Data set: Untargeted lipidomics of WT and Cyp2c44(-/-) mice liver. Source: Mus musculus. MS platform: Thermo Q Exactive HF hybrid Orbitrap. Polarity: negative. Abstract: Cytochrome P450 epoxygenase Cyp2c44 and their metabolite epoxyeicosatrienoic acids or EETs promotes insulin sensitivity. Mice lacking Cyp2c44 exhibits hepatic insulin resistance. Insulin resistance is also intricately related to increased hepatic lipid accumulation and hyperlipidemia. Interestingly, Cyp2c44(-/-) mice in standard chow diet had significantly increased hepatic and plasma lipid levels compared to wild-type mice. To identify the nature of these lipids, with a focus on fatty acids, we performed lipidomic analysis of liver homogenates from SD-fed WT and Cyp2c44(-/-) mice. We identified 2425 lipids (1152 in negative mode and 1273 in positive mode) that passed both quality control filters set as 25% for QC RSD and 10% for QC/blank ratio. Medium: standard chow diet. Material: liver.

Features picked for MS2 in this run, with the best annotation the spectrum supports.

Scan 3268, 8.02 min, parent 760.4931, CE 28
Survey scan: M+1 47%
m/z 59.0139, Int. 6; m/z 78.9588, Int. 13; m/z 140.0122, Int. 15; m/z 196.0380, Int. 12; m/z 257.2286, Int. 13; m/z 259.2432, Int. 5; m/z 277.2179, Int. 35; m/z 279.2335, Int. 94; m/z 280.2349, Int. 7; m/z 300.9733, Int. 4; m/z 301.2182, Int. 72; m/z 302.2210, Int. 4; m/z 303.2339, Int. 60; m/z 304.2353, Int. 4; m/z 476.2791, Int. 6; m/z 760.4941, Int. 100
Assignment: phosphatidylethanolamine; PE 38:7; C43H72NO8P; [M-H]-. Sum composition; the individual chains are not resolved.
Assigned peaks: 760.4941 C43H71NO8P- (precursor); 476.2791 C23H43NO7P-; 303.2339 C20H31O2-; 301.2182 C20H29O2-; 279.2335 C18H31O2-; 277.2179 C18H29O2-; 259.2432 C19H31-; 257.2286 C19H29-; 196.0380 C5H11NO5P-; 140.0122 C2H7NO4P-; 78.9588 O3P-; 59.0139 C2H3O2-

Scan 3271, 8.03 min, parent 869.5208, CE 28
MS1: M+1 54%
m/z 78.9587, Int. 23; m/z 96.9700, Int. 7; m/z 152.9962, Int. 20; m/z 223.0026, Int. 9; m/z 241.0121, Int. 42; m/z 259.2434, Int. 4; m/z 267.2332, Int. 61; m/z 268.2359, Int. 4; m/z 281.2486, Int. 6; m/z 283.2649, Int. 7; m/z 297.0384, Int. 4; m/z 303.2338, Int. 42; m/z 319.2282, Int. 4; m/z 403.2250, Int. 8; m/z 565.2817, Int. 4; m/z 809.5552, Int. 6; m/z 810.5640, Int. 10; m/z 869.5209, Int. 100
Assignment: phosphatidylinositol; PI 17:1_20:4; C46H79O13P; [M-H]-. Chain lengths come from the fragments; sn-positions and double-bond positions are open.
Assigned peaks: 869.5209 C46H78O13P- (precursor); 403.2250 C20H36O6P-; 319.2282 C20H31O3-; 303.2338 C20H31O2-; 297.0384 C9H14O9P-; 283.2649 C18H35O2-; 281.2486 C18H33O2-; 267.2332 C17H31O2-; 259.2434 C19H31-; 241.0121 C6H10O8P-; 223.0026 C6H8O7P-; 152.9962 C3H6O5P-; 96.9700 H2O4P-; 78.9587 O3P-

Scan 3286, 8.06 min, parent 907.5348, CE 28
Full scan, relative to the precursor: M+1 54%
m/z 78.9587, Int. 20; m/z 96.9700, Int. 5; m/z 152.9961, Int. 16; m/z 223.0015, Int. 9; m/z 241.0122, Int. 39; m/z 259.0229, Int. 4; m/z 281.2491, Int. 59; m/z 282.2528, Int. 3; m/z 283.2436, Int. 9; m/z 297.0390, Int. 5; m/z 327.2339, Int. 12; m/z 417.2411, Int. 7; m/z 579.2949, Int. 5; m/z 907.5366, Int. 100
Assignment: [M-H]- of PI 18:1_22:6, C49H81O13P (rule-based lipid annotation). Double-bond positions are not determined.
Assigned peaks: 907.5366 C49H80O13P- (precursor); 579.2949 C27H48O11P-; 417.2411 C21H38O6P-; 327.2339 C22H31O2-; 297.0390 C9H14O9P-; 283.2436 C21H31-; 281.2491 C18H33O2-; 259.0229 C6H12O9P-; 241.0122 C6H10O8P-; 223.0015 C6H8O7P-; 152.9961 C3H6O5P-; 96.9700 H2O4P-; 78.9587 O3P-

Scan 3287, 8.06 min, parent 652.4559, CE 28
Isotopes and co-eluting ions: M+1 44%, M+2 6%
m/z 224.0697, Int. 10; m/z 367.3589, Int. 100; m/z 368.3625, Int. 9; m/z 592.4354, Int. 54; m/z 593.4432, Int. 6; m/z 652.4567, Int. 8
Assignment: LPC 24:0, C32H66NO7P, [M+HCOO]-; lysophosphatidylcholine by its class-specific fragments.
Assigned peaks: 652.4567 C33H67NO9P- (precursor); 592.4354 C31H63NO7P- (C2H4O2 lost); 367.3589 C24H47O2-; 224.0697 C7H15NO5P-

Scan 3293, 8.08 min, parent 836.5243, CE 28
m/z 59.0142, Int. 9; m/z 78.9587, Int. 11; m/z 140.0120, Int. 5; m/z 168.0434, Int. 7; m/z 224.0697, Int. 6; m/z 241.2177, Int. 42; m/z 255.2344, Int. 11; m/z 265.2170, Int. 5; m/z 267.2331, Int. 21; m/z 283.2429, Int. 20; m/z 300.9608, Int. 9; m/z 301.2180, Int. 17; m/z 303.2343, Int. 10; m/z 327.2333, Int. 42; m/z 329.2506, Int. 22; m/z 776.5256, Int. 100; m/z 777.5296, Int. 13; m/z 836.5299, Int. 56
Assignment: Level 3: PE 22:5_22:6 | C49H76NO8P | [M-H]-.
Assigned peaks: 836.5299 C49H75NO8P- (precursor); 327.2333 C22H31O2-; 303.2343 C20H31O2-; 301.2180 C20H29O2-; 283.2429 C21H31-; 267.2331 C17H31O2-; 265.2170 C17H29O2-; 241.2177 C15H29O2-; 224.0697 C7H15NO5P-; 168.0434 C4H11NO4P-; 140.0120 C2H7NO4P-; 78.9587 O3P-; 59.0142 C2H3O2-

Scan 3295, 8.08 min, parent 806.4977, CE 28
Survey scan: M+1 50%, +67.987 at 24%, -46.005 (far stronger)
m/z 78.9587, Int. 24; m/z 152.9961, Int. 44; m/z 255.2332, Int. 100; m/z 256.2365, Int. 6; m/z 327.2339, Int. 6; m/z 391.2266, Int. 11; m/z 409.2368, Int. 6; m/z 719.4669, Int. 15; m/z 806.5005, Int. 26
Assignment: Level 3: PS 16:0_22:6 | C44H74NO10P | [M-H]-. Double-bond positions are not determined.
Assigned peaks: 806.5005 C44H73NO10P- (precursor); 719.4669 C41H68O8P- (C3H5NO2 lost); 409.2368 C19H38O7P-; 391.2266 C19H36O6P-; 327.2339 C22H31O2-; 255.2332 C16H31O2-; 152.9961 C3H6O5P-; 78.9587 O3P-

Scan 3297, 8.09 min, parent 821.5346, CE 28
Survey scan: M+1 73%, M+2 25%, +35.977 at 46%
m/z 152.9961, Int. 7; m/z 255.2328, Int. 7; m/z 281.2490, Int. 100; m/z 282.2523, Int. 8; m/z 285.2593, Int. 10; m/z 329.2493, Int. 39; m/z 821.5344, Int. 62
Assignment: phosphatidylglycerol (or its isomer BMP); PG 18:1_22:5; C46H79O10P; [M-H]-.
Assigned peaks: 821.5344 C46H78O10P- (precursor); 329.2493 C22H33O2-; 285.2593 C21H33-; 281.2490 C18H33O2-; 255.2328 C16H31O2-; 152.9961 C3H6O5P-

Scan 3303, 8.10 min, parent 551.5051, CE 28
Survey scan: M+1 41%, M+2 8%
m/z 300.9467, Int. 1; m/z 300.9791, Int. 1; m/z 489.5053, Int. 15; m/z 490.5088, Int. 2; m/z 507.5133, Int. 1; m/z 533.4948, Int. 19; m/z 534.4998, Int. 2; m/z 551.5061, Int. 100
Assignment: C35H67O4-; most likely C35H68O4 as [M-H]-. No structure assigned. Likely class: Fatty Acyls.
Assigned peaks: 551.5061 C35H67O4- (precursor); 533.4948 C35H65O3- (H2O lost); 489.5053 C34H65O- (CH2O3 lost)
Chance of each structure for C35H68O4 [M-H]-: pentatriacontanedioic acid, O=C(O)CCCCCCCCCCCCCCCCCCCCCCCCCCCCCCCCCC(=O)O (45%); 4-(5,9-diethyl-7-methyltridecan-7-yl)heptadecanedioic acid, CCCCC(CC)CC(C)(CC(CC)CCCC)C(CCCCCCCCCCCCC(=O)O)CCC(=O)O (6%); 2,2-bis(11-methyldodecyl)nonanedioic acid, CC(C)CCCCCCCCCCC(CCCCCCCCCCC(C)C)(CCCCCCC(=O)O)C(=O)O (5%); 2,2-bis(12-methyltridecyl)heptanedioic acid, CC(C)CCCCCCCCCCCC(CCCCCCCCCCCC(C)C)(CCCCC(=O)O)C(=O)O (4%); 4-(5,9-diethyltridecan-7-yl)octadecanedioic acid, CCCCC(CC)CC(CC(CC)CCCC)C(CCCCCCCCCCCCCC(=O)O)CCC(=O)O (4%); none of these (36%)

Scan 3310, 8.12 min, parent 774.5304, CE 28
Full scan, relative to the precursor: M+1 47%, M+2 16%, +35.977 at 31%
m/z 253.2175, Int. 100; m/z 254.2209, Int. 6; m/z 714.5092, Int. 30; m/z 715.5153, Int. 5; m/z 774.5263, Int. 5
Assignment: Head-group and chain ions give phosphatidylcholine: PC 16:1_16:1, C40H76NO8P, [M+HCOO]-.
Assigned peaks: 774.5263 C41H77NO10P- (precursor); 714.5092 C39H73NO8P- (C2H4O2 lost); 253.2175 C16H29O2-

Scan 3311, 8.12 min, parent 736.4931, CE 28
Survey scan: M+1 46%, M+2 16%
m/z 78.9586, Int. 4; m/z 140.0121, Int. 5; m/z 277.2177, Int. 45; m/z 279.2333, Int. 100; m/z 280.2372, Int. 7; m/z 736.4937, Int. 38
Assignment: PE 18:2_18:3, C41H72NO8P, [M-H]-; phosphatidylethanolamine by its class-specific fragments.
Assigned peaks: 736.4937 C41H71NO8P- (precursor); 279.2333 C18H31O2-; 277.2177 C18H29O2-; 140.0121 C2H7NO4P-; 78.9586 O3P-

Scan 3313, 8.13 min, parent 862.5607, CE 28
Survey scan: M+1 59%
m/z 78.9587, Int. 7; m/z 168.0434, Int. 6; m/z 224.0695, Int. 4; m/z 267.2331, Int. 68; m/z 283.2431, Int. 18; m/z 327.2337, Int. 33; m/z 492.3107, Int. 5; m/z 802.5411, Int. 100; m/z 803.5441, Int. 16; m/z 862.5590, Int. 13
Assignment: Fragments are those of a phosphatidylcholine. Mass fits PC 17:1_22:6, C47H80NO8P, as [M+HCOO]-.
Assigned peaks: 862.5590 C48H81NO10P- (precursor); 802.5411 C46H77NO8P- (C2H4O2 lost); 492.3107 C24H47NO7P-; 327.2337 C22H31O2-; 283.2431 C21H31-; 267.2331 C17H31O2-; 224.0695 C7H15NO5P-; 168.0434 C4H11NO4P-; 78.9587 O3P-

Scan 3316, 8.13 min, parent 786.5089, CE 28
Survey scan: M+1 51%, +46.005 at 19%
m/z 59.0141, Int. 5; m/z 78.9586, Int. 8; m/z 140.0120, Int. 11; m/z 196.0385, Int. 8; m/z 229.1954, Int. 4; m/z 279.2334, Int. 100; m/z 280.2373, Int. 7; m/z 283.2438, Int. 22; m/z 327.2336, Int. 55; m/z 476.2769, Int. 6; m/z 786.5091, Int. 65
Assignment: PE 18:2_22:6, C45H74NO8P, [M-H]-; phosphatidylethanolamine by its class-specific fragments. Double-bond positions are not determined.
Assigned peaks: 786.5091 C45H73NO8P- (precursor); 327.2336 C22H31O2-; 283.2438 C21H31-; 279.2334 C18H31O2-; 196.0385 C5H11NO5P-; 140.0120 C2H7NO4P-; 78.9586 O3P-; 59.0141 C2H3O2-

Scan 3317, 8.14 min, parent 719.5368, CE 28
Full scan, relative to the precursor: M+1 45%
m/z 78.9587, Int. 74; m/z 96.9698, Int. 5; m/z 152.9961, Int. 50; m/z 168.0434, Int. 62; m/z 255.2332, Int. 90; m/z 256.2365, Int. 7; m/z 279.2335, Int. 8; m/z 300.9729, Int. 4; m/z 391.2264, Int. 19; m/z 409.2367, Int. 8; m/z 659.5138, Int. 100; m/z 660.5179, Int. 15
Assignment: Lipid: SM 32:1;O2 (C37H75N2O6P, [M+HCOO]-). Only the total of carbons and double bonds is known.
Assigned peaks: 659.5138 C36H72N2O6P- (C2H4O2 lost); 409.2367 C19H38O7P-; 391.2264 C19H36O6P-; 279.2335 C18H31O2-; 255.2332 C16H31O2-; 168.0434 C4H11NO4P-; 152.9961 C3H6O5P-; 96.9698 H2O4P-; 78.9587 O3P-

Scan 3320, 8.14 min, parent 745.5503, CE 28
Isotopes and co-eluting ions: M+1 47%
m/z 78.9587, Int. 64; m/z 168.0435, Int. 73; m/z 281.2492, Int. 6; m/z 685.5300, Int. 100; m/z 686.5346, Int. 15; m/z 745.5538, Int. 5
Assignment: Lipid: SM 34:2;O2 (C39H77N2O6P, [M+HCOO]-).
Assigned peaks: 745.5538 C40H78N2O8P- (precursor); 685.5300 C38H74N2O6P- (C2H4O2 lost); 281.2492 C18H33O2-; 168.0435 C4H11NO4P-; 78.9587 O3P-

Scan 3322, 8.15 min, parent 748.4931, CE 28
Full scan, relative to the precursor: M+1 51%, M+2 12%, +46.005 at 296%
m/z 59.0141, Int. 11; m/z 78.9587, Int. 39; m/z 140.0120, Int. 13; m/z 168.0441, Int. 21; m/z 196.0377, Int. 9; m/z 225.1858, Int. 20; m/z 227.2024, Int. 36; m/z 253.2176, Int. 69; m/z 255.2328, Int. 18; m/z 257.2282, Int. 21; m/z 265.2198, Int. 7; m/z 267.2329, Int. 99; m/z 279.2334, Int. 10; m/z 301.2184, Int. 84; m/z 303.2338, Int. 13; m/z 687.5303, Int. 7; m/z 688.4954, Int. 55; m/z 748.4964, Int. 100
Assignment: Level 3: PE 17:1_20:5 | C42H72NO8P | [M-H]-. Double-bond positions are not determined.
Assigned peaks: 748.4964 C42H71NO8P- (precursor); 303.2338 C20H31O2-; 301.2184 C20H29O2-; 279.2334 C18H31O2-; 267.2329 C17H31O2-; 257.2282 C19H29-; 255.2328 C16H31O2-; 253.2176 C16H29O2-; 227.2024 C14H27O2-; 225.1858 C14H25O2-; 196.0377 C5H11NO5P-; 168.0441 C4H11NO4P-; 140.0120 C2H7NO4P-; 78.9587 O3P-; 59.0141 C2H3O2-

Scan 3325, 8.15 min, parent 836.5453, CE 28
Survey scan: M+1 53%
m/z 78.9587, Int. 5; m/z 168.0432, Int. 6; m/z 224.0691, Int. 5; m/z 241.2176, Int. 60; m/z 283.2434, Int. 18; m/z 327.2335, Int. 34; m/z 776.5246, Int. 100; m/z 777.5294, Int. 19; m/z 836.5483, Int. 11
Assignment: Head-group and chain ions give phosphatidylcholine: PC 15:0_22:6, C45H78NO8P, [M+HCOO]-. Double-bond positions are not determined.
Assigned peaks: 836.5483 C46H79NO10P- (precursor); 776.5246 C44H75NO8P- (C2H4O2 lost); 327.2335 C22H31O2-; 283.2434 C21H31-; 241.2176 C15H29O2-; 224.0691 C7H15NO5P-; 168.0432 C4H11NO4P-; 78.9587 O3P-

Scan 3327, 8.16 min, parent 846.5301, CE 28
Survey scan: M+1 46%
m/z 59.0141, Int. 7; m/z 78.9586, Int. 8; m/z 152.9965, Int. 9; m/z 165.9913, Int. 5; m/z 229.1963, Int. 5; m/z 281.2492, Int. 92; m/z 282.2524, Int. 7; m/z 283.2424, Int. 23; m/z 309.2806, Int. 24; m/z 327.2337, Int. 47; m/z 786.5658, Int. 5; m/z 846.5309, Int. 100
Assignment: The ion is C45H78NNaO10P-. Another ion of the same compound would help confirm this.
Assigned peaks: 846.5309 C45H78NNaO10P- (precursor); 327.2337 C22H31O2-; 309.2806 C20H37O2-; 283.2424 C21H31-; 281.2492 C18H33O2-; 229.1963 C17H25-; 165.9913 C3H5NO5P-; 78.9586 O3P-; 59.0141 C2H3O2-

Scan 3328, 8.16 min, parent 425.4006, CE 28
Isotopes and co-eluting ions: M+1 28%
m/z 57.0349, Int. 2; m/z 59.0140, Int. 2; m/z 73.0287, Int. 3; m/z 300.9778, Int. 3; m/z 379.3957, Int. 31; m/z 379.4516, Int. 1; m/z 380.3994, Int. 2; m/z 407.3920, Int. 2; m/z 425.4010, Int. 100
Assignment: The ion is C27H53O3-. Likely class: Fatty Acyls.
Assigned peaks: 425.4010 C27H53O3- (precursor); 379.3957 C26H51O- (CH2O2 lost); 73.0287 C3H5O2-; 59.0140 C2H3O2-; 57.0349 C3H5O-

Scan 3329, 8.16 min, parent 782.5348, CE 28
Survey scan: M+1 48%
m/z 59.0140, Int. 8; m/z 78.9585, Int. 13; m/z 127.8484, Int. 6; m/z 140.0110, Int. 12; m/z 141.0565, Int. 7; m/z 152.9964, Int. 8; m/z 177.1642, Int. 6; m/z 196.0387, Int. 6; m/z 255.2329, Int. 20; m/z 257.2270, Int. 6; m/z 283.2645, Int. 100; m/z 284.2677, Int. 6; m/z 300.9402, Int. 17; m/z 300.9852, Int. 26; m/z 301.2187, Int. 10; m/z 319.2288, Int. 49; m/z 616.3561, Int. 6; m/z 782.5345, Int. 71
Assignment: [M-H]- of PE 38:4;O, C43H78NO9P.
Assigned peaks: 782.5345 C43H77NO9P- (precursor); 319.2288 C20H31O3-; 301.2187 C20H29O2-; 283.2645 C18H35O2-; 257.2270 C19H29-; 255.2329 C16H31O2-; 196.0387 C5H11NO5P-; 177.1642 C13H21-; 152.9964 C3H6O5P-; 141.0565 C7H9O3-; 140.0110 C2H7NO4P-; 78.9585 O3P-; 59.0140 C2H3O2-

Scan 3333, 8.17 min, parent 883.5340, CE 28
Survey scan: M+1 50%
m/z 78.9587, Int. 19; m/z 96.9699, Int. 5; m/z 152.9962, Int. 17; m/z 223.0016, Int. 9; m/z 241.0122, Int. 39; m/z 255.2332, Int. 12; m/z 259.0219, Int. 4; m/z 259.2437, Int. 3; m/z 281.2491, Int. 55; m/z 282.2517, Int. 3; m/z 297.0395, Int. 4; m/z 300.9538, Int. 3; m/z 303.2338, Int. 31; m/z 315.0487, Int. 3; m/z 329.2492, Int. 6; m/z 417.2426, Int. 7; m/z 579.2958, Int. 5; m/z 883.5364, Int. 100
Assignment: Level 3: PI 18:1_20:4 | C47H81O13P | [M-H]-.
Assigned peaks: 883.5364 C47H80O13P- (precursor); 579.2958 C27H48O11P-; 329.2492 C22H33O2-; 315.0487 C9H16O10P-; 303.2338 C20H31O2-; 297.0395 C9H14O9P-; 281.2491 C18H33O2-; 259.2437 C19H31-; 259.0219 C6H12O9P-; 255.2332 C16H31O2-; 241.0122 C6H10O8P-; 223.0016 C6H8O7P-; 152.9962 C3H6O5P-; 96.9699 H2O4P-; 78.9587 O3P-

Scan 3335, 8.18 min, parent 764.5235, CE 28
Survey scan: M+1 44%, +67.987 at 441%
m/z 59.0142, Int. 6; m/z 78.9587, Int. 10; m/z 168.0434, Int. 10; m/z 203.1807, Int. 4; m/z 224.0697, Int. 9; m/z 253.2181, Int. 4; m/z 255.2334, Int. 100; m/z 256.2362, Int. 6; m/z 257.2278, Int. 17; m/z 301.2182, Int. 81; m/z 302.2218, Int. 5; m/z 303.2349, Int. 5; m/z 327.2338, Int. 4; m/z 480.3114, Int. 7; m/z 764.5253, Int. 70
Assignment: The ion is C43H75NO8P-. Likely class: Glycerophospholipids.
Assigned peaks: 764.5253 C43H75NO8P- (precursor); 480.3114 C23H47NO7P-; 327.2338 C22H31O2-; 301.2182 C20H29O2-; 257.2278 C19H29-; 255.2334 C16H31O2-; 253.2181 C16H29O2-; 224.0697 C7H15NO5P-; 203.1807 C15H23-; 168.0434 C4H11NO4P-; 78.9587 O3P-; 59.0142 C2H3O2-

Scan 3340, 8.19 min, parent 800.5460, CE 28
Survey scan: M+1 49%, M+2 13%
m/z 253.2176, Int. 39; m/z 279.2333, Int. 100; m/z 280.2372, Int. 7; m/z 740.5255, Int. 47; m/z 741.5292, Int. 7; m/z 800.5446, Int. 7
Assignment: Fragments are those of a phosphatidylcholine. Mass fits PC 16:1_18:2, C42H78NO8P, as [M+HCOO]-. Double-bond positions are not determined.
Assigned peaks: 800.5446 C43H79NO10P- (precursor); 740.5255 C41H75NO8P- (C2H4O2 lost); 279.2333 C18H31O2-; 253.2176 C16H29O2-

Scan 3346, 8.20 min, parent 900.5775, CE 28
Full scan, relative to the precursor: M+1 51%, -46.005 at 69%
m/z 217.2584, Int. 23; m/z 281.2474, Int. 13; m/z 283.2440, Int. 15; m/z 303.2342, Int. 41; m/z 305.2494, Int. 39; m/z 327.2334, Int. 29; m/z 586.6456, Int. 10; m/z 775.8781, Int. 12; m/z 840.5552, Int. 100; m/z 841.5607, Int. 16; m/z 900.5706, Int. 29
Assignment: [M+HCOO]- of PC 20:3_22:6, C50H82NO8P (rule-based lipid annotation).
Assigned peaks: 900.5706 C51H83NO10P- (precursor); 840.5552 C49H79NO8P- (C2H4O2 lost); 327.2334 C22H31O2-; 305.2494 C20H33O2-; 303.2342 C20H31O2-; 283.2440 C21H31-

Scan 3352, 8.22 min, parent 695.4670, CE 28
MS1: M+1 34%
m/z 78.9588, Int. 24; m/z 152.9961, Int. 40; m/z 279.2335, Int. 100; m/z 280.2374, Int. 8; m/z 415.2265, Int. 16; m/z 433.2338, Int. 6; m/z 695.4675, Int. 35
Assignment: [M-H]- of PA 18:2_18:2, C39H69O8P (rule-based lipid annotation). Chain lengths come from the fragments; sn-positions and double-bond positions are open.
Assigned peaks: 695.4675 C39H68O8P- (precursor); 415.2265 C21H36O6P-; 279.2335 C18H31O2-; 152.9961 C3H6O5P-; 78.9588 O3P-

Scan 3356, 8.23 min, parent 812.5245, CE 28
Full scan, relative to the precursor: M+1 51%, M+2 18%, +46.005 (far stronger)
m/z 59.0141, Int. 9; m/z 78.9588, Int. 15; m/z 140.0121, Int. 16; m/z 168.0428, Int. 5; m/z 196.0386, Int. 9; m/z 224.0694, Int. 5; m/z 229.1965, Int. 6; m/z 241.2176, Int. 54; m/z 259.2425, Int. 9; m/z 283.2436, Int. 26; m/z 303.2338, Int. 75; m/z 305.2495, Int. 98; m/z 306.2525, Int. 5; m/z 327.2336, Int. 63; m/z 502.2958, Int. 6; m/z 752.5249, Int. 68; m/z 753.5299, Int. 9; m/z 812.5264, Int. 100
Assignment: Head-group and chain ions give phosphatidylethanolamine: PE 20:3_22:6, C47H76NO8P, [M-H]-.
Assigned peaks: 812.5264 C47H75NO8P- (precursor); 327.2336 C22H31O2-; 305.2495 C20H33O2-; 303.2338 C20H31O2-; 283.2436 C21H31-; 259.2425 C19H31-; 241.2176 C15H29O2-; 229.1965 C17H25-; 224.0694 C7H15NO5P-; 196.0386 C5H11NO5P-; 168.0428 C4H11NO4P-; 140.0121 C2H7NO4P-; 78.9588 O3P-; 59.0141 C2H3O2-

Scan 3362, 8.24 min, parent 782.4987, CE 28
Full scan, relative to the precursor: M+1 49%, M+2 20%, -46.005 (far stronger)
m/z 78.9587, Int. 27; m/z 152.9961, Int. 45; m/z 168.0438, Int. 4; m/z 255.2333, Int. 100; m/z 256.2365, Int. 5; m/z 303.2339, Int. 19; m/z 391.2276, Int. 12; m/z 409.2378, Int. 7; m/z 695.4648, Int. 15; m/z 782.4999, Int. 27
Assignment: phosphatidylserine; PS 16:0_20:4; C42H74NO10P; [M-H]-.
Assigned peaks: 782.4999 C42H73NO10P- (precursor); 695.4648 C39H68O8P- (C3H5NO2 lost); 303.2339 C20H31O2-; 255.2333 C16H31O2-; 168.0438 C4H11NO4P-; 152.9961 C3H6O5P-; 78.9587 O3P-

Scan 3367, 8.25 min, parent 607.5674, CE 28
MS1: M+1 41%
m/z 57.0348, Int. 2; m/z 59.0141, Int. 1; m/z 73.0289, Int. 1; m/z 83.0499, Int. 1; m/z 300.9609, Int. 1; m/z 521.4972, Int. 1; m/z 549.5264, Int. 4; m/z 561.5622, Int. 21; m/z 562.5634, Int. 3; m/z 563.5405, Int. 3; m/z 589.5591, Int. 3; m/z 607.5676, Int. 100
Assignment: The ion is C39H75O4-.
Assigned peaks: 607.5676 C39H75O4- (precursor); 589.5591 C39H73O3- (H2O lost); 563.5405 C37H71O3- (C2H4O lost); 561.5622 C38H73O2- (CH2O2 lost); 549.5264 C36H69O3- (C3H6O lost); 83.0499 C5H7O-; 73.0289 C3H5O2-; 59.0141 C2H3O2-; 57.0348 C3H5O-

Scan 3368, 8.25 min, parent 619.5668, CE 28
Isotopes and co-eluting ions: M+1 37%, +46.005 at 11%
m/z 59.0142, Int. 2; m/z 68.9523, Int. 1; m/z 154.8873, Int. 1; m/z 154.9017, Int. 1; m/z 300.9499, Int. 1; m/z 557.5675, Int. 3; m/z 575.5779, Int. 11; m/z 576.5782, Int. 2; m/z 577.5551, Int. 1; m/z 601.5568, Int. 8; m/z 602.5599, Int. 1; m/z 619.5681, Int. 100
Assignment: C40H75O4-; most likely C40H76O4 as [M-H]-. No structure assigned. Likely class: Fatty Acyls.
Assigned peaks: 619.5681 C40H75O4- (precursor); 601.5568 C40H73O3- (H2O lost); 577.5551 C38H73O3- (C2H2O lost); 575.5779 C39H75O2- (CO2 lost); 557.5675 C39H73O- (CH2O3 lost); 59.0142 C2H3O2-

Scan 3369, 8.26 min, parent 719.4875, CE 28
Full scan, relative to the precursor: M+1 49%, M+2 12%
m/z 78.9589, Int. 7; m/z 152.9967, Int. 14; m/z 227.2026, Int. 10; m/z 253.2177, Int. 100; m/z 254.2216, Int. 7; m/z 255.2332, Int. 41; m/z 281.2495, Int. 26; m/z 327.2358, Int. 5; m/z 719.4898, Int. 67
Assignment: Head-group and chain ions give phosphatidylglycerol (or its isomer BMP): PG 16:0_16:1, C38H73O10P, [M-H]-.
Assigned peaks: 719.4898 C38H72O10P- (precursor); 281.2495 C18H33O2-; 255.2332 C16H31O2-; 253.2177 C16H29O2-; 227.2026 C14H27O2-; 152.9967 C3H6O5P-; 78.9589 O3P-
